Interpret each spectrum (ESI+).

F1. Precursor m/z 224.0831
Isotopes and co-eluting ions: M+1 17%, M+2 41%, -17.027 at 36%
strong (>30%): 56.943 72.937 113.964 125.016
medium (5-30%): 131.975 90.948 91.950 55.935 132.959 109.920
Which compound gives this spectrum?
No confident match or formula. tR 1926 s. CE 53.

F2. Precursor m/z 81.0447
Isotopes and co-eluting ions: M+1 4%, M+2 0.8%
strong (>30%): 54.034 [C3H4N+ loss of HCN] 81.045 [C4H5N2+ precursor]
medium (5-30%): 53.998 59.994
Annotation?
Ion formula C4H5N2+; adduct and structure open. Confidence 0.99. tR 1950 s. CE 53.
Chance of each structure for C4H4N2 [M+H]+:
- 0.14 Pyrimidine, c1cncnc1
- 0.08 Pyrazine, c1cnccn1
- 0.03 Pyridazine, c1ccnnc1
- 0.75 other

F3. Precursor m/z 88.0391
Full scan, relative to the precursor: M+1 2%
strong (>30%): 71.013 [C3H3O2+ loss of NH3]
medium (5-30%): 88.040 [C3H6NO2+ precursor] 70.066
Which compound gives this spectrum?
Ion formula C3H6NO2+; adduct and structure open. Confidence 1.00. tR 1928 s. CE 53.

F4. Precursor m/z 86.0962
strong (>30%): 86.097 [C5H12N+ precursor] 71.073 58.066 [C3H8N+ loss of C2H4]
medium (5-30%): 56.050 [C3H6N+ loss of C2H6]
What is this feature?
Ion formula C5H12N+; adduct and structure open. Class: Organonitrogen compounds. Confidence 1.00. tR 1939 s. CE 53.

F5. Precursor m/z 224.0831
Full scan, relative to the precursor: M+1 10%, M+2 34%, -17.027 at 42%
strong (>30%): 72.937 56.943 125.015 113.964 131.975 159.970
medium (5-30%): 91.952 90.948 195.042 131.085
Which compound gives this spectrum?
Unknown. tR 1950 s. CE 53.

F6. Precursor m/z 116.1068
strong (>30%): 70.065 [C4H8N+ loss of C2H6O] 71.013
medium (5-30%): 88.040
weak (<5%): 56.956 55.916
Annotation?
Ion formula C6H14NO+; adduct and structure open. Confidence 1.00. tR 1929 s. CE 53.

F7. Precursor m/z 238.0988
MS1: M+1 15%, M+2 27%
strong (>30%): 125.016 [C7H6Cl+ loss of C6H11NO]
medium (5-30%): 238.099 [C13H17ClNO+ precursor] 115.055 [C9H7+ loss of C4H10ClNO] 89.039 [C7H5+ loss of C6H12ClNO] 128.063 116.063 220.090 [C13H15ClN+ loss of H2O] 163.032 [C10H8Cl+ loss of C3H9NO] 153.070
weak (<5%): 99.000 [C5H4Cl+ loss of C8H13NO]
Identity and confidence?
Ion formula C13H17ClNO+; adduct and structure open. Class: Benzene and substituted derivatives. Confidence 1.00. tR 1936 s. CE 53.

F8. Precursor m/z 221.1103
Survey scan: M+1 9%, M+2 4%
strong (>30%): 221.111 [C12H17N2S+ precursor] 71.990 [C2H2NS+ loss of C10H15N] 90.038 [C3H8NS+ loss of C9H9N]
medium (5-30%): 105.070 [C8H9+ loss of C4H8N2S] 164.052 62.006 [CH4NS+ loss of C11H13N]
Best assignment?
Xylazine, Cc1cccc(C)c1NC1=NCCCS1 or a close isomer (C12H16N2S, [M+H]+). Class: Benzene and substituted derivatives. Confidence 0.96. tR 1929 s. CE 53.
Chance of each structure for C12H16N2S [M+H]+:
- 0.49 Xylazine, Cc1cccc(C)c1NC1=NCCCS1
- 0.51 other

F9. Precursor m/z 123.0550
strong (>30%): 123.056 [C6H7N2O+ precursor] 80.050 [C5H6N+ loss of HNCO] 95.068 78.033 [C5H4N+ loss of CH3NO] 68.058 91.088
Best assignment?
Ion C6H7N2O+, likely [M+H]+ of C6H6N2O; structure open. Class: Pyridines and derivatives. Confidence 0.94. tR 1943 s. CE 53.
Chance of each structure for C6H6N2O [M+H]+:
- 0.48 Nicotinamide, NC(=O)c1cccnc1
- 0.10 Isonicotinamide, NC(=O)c1ccncc1
- 0.42 other

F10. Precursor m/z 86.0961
strong (>30%): 86.097 [C5H12N+ precursor] 71.073 58.066 [C3H8N+ loss of C2H4] 56.050 [C3H6N+ loss of C2H6]
Best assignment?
Ion formula C5H12N+; adduct and structure open. Class: Organonitrogen compounds. Confidence 1.00. tR 1960 s. CE 53.

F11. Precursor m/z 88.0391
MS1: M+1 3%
strong (>30%): 71.013 [C3H3O2+ loss of NH3]
medium (5-30%): 88.040 [C3H6NO2+ precursor] 70.065 58.066
weak (<5%): 59.073 70.029 60.081
What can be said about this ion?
Ion formula C3H6NO2+; adduct and structure open. Confidence 1.00. tR 1950 s. CE 53.

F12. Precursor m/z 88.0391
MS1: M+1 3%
strong (>30%): 71.013 [C3H3O2+ loss of NH3]
medium (5-30%): 88.040 [C3H6NO2+ precursor] 70.065
weak (<5%): 70.029
Best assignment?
Ion formula C3H6NO2+; adduct and structure open. Confidence 1.00. tR 1971 s. CE 53.

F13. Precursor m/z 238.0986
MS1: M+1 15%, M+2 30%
strong (>30%): 125.016 [C7H6Cl+ loss of C6H11NO]
medium (5-30%): 238.100 [C13H17ClNO+ precursor] 128.062 [C10H8+•] 89.039 [C7H5+ loss of C6H12ClNO] 129.070 [C10H9+ loss of C3H8ClNO] 115.055 [C9H7+ loss of C4H10ClNO] 220.089 116.063
weak (<5%): 179.063 163.031 [C10H8Cl+ loss of C3H9NO]
Best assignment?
Level 3: C13H16ClNO | [M+H]+ | Ketamine or isomer | CNC1(c2ccccc2Cl)CCCCC1=O. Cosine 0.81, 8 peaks. tR 1978 s. CE 53.

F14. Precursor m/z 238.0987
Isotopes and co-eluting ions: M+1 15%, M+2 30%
strong (>30%): 125.016 [C7H6Cl+ loss of C6H11NO]
medium (5-30%): 238.100 [C13H17ClNO+ precursor] 128.063 [C10H8+•] 116.063 [C9H8+•] 89.039 [C7H5+ loss of C6H12ClNO] 220.089 129.070 [C10H9+ loss of C3H8ClNO] 115.055 [C9H7+ loss of C4H10ClNO]
weak (<5%): 179.064 67.054 [C5H7+ loss of C8H10ClNO]
What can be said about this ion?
Level 3: C13H16ClNO | [M+H]+ | Ketamine or isomer | CNC1(c2ccccc2Cl)CCCCC1=O. Belongs to Benzenoids / Benzene and substituted derivatives. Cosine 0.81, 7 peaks. tR 1957 s. CE 53.

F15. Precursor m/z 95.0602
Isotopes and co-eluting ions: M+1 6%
strong (>30%): 54.034 [C3H4N+ loss of C2H3N]
Identity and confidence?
Ion formula C5H7N2+; adduct and structure open. Confidence 1.00. tR 1957 s. CE 53.

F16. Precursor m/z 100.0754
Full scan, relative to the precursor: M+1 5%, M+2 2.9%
strong (>30%): 60.045 [C2H6NO+ loss of C3H4]
medium (5-30%): 58.029 [C2H4NO+ loss of C3H6] 59.033 88.876 73.985 97.869
Best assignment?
Ion formula C5H10NO+; adduct and structure open. Confidence 1.00. tR 1964 s. CE 53.

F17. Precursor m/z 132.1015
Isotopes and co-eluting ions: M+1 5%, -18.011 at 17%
strong (>30%): 86.097 [C5H12N+ loss of CH2O2]
medium (5-30%): 91.953 69.070 [C5H9+ loss of CH5NO2] 71.881 74.087 129.007
Which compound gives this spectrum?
Ion C6H14NO2+, likely [M+H]+ of C6H13NO2; structure open. Confidence 0.98. tR 1964 s. CE 53.
Chance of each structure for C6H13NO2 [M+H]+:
- 0.08 Isoleucine, CCC(C)C(N)C(=O)O
- 0.08 Leucine, CC(C)CC(N)C(=O)O
- 0.07 Norleucine, CCCCC(N)C(=O)O
- 0.77 other

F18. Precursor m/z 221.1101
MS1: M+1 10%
strong (>30%): 221.111 [C12H17N2S+ precursor] 90.037 [C3H8NS+ loss of C9H9N]
medium (5-30%): 91.950 105.070 [C8H9+ from *c1c(C)cccc1C] 71.991 [C2H2NS+ loss of C10H15N] 73.011 [C3H5S+ loss of C9H12N2]
Annotation?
Xylazine, Cc1cccc(C)c1NC1=NCCCS1; C12H16N2S, [M+H]+. No standard was run. Class: Benzene and substituted derivatives. Confidence 0.93. tR 1975 s. CE 53.
Chance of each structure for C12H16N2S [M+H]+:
- 0.93 Xylazine, Cc1cccc(C)c1NC1=NCCCS1
- 0.07 other

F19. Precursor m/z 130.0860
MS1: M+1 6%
strong (>30%): 71.013 [C3H3O2+ loss of C3H9N] 84.081 [C5H10N+ loss of CH2O2] 57.070 [C4H9+ loss of C2H3NO2]
Best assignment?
Ion formula C6H12NO2+; adduct and structure open. Confidence 1.00. tR 1950 s. CE 53.
Chance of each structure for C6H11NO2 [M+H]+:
- 0.10 Pipecolic acid, O=C(O)C1CCCCN1
- 0.90 other

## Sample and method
Source: Rattus norvegicus
Acquired on: Thermo Q Exactive Orbitrap
Dose: 15 mg/kg/day
Treatment: fluoxetine
Health: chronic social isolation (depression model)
Material: serum
Time: 3 weeks treatment
Sample: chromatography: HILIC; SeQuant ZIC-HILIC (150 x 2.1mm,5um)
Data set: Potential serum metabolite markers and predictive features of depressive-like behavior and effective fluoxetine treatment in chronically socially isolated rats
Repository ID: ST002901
